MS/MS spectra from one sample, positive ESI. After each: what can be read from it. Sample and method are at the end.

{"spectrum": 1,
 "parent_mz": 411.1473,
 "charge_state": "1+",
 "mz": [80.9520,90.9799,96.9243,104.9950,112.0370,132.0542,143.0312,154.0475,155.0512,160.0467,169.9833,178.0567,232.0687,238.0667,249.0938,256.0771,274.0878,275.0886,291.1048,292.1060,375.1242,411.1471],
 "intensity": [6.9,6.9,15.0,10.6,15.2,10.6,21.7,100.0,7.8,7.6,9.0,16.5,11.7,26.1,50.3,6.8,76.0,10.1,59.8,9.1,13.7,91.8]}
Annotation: Ion C15H24N4NaO8+, likely [M+Na]+ of C15H24N4O8; structure open. This ion alone may not settle the call. (p = 0.91). Retention 0.2 min.
Assigned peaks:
  90.9799 C3NaO2+
  104.9950 C4H2NaO2+
  112.0370 C3H7NNaO2+
  154.0475 C5H9NNaO3+
  160.0467 C6H7N3NaO+
  169.9833 C4N3O5+
  178.0567 C6H9N3NaO2+
  232.0687 C9H11N3NaO3+
  411.1471 precursor

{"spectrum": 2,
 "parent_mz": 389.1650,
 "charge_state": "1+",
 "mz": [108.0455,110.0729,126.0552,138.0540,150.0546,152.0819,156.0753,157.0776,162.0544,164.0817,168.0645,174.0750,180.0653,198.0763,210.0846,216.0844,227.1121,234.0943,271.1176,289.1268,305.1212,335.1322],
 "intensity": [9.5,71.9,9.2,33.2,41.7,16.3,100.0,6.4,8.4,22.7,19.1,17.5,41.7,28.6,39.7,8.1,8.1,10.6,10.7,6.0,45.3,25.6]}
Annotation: Ion C15H25N4O8+, likely [M+H]+ of C15H24N4O8; structure open. Class: Peptidomimetics. (p = 0.99). Retention 0.3 min.
Ranked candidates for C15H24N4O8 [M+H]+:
  O=C(CCNCC(=O)C(O)C(O)C(O)CO)NC(Cc1cnc[nH]1)C(=O)O (in silico), p=17%
  O=C(CCNCC1(O)OC(CO)C(O)C1O)NC(Cc1cnc[nH]1)C(=O)O (in silico), p=3%
  other, p=80%
Assigned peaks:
  108.0455 C6H6NO+
  126.0552 C6H8NO2+
  138.0540 C7H8NO2+
  150.0546 C8H8NO2+
  152.0819 C7H10N3O+
  156.0753 C6H10N3O2+
  162.0544 C9H8NO2+
  164.0817 C8H10N3O+
  168.0645 C8H10NO3+
  174.0750 C7H12NO4+
  180.0653 C9H10NO3+
  198.0763 C9H12NO4+

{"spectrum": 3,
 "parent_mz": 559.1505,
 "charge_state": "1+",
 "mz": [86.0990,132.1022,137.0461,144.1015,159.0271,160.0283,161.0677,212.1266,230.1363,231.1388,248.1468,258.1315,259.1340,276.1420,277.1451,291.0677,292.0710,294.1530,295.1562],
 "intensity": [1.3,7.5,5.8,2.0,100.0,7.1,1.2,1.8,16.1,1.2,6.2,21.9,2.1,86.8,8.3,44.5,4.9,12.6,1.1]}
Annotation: Ion formula C20H24N8NaO10+; adduct and structure open. (p = 0.98). Retention 0.4 min.
Ranked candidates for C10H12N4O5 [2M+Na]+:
  Inosine, O=c1nc[nH]c2c1ncn2C1OC(CO)C(O)C1O, p=30%
  other, p=70%
Assigned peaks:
  132.1022 C6H14NO2+
  137.0461 C5H5N4O+

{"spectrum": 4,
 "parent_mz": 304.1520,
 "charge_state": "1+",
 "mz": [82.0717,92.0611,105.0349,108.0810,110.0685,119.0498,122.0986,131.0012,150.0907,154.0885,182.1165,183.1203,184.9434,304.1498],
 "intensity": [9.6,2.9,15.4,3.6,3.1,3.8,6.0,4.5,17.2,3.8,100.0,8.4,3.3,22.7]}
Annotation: Level 2: Cocaine | C17H21NO4 | [M+H]+ | COC(=O)C1C(OC(=O)c2ccccc2)CC2CCC1N2C No standard was run, so an isomer is possible. Retention 4.1 min.
Assigned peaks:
  119.0498 C8H7O+
  150.0907 C9H12NO+
  182.1165 C10H16NO2+

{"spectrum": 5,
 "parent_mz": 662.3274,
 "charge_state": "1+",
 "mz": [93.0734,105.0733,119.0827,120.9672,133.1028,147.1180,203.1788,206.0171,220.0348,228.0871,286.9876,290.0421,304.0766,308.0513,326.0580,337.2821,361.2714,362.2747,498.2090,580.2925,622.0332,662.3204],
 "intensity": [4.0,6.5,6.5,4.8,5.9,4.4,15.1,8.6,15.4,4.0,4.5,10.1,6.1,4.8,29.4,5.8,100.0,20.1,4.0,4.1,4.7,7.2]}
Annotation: Ion C29H54NNaO12P+, likely [M+Na]+ of C29H54NO12P; structure open. Class: Glycerophospholipids. This ion alone may not settle the call. (p = 0.92). Retention 6.6 min.
Assigned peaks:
  120.9672 C2H2O4P+
  147.1180 C11H15+
  203.1788 C15H23+
  206.0171 C4H10NNaO5P+
  228.0871 C10H14NO5+
  580.2925 C26H47NO11P+ (C3H7NaO lost)
  662.3204 precursor

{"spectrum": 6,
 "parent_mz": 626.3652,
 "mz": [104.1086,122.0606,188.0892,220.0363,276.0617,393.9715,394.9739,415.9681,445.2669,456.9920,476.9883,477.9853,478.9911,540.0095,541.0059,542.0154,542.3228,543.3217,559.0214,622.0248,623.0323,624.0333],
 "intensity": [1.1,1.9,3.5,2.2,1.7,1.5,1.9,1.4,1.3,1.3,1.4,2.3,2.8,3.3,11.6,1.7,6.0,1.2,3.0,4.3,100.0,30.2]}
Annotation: Not annotated. Retention 7.3 min.

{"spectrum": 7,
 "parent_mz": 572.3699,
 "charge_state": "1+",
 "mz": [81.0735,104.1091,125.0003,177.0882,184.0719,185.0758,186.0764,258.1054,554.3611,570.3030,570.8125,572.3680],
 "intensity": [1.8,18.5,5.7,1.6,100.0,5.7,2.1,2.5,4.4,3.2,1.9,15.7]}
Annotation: Lipid LPC 22:4 (C30H54NO7P, [M+H]+), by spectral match. Retention 7.4 min.
Assigned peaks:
  125.0003 C2H6O4P+
  184.0719 C5H15NO4P+
  554.3611 C30H53NO6P+ (H2O lost)
  572.3680 precursor

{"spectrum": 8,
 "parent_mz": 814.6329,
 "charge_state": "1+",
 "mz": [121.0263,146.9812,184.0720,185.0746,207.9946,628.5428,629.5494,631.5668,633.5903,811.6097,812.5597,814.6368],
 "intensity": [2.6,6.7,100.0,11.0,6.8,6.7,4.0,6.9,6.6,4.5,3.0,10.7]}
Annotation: Ion C46H89NO8P+, likely [M+H]+ of C46H88NO8P; structure open. (p = 0.96). Retention 8.6 min.
Assigned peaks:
  184.0720 C5H15NO4P+
  628.5428 C37H75NO4P+
  629.5494 C41H73O4+
  631.5668 C41H75O4+
  814.6368 precursor

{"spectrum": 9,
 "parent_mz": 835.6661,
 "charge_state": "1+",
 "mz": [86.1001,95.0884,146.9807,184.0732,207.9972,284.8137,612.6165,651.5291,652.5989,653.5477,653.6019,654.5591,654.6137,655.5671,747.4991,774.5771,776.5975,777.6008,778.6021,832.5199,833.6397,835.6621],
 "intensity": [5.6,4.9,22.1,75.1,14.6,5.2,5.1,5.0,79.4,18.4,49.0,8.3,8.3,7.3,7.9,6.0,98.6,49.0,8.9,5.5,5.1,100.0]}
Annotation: Lipid SM 42:2;O2 (C47H93N2O6P, [M+Na]+); chains and positions are not fixed. (p = 0.97). Retention 10.1 min.
Assigned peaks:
  207.9972 C3H8NNaO6P+
  776.5975 C44H84NNaO6P+ (C3H9N lost)
  835.6621 precursor

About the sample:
Source given for the study: food metagenome
Instrument: maXis
Extract: ethanol
Material: food and beverage
Method: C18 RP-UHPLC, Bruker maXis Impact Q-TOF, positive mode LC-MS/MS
Study: Global Foodomics dataset 3500
Accession: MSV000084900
